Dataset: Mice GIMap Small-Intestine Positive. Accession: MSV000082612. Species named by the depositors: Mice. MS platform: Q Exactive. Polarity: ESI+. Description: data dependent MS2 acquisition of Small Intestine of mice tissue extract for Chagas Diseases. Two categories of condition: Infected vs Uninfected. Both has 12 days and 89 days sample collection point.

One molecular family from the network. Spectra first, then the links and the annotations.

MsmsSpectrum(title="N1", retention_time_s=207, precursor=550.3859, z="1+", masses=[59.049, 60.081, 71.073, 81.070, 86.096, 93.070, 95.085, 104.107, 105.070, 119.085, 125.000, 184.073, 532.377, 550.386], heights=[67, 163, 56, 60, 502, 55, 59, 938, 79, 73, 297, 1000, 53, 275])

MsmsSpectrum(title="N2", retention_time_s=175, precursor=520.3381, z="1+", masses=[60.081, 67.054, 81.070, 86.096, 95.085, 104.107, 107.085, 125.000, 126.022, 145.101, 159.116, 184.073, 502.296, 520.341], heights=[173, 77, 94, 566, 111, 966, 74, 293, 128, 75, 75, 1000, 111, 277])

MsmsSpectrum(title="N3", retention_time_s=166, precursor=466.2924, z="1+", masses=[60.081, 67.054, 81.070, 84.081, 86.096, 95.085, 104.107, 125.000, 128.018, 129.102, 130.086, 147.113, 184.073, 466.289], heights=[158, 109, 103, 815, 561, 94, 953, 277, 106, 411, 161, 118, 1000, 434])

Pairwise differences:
N1 vs N2: delta m/z 30.048, +C2H6
N1 vs N3: delta m/z 84.093, +C6H12

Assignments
N2: lysophosphatidylcholine; LPC 18:2; C26H50NO7P; [M+H]+. The chain is known only by its carbons and double bonds.
N1: Lipid: LPC 20:1 (C28H56NO7P, [M+H]+).
N3: Lipid: LPC 14:1 (C22H44NO7P, [M+H]+). The chain is known only by its carbons and double bonds.
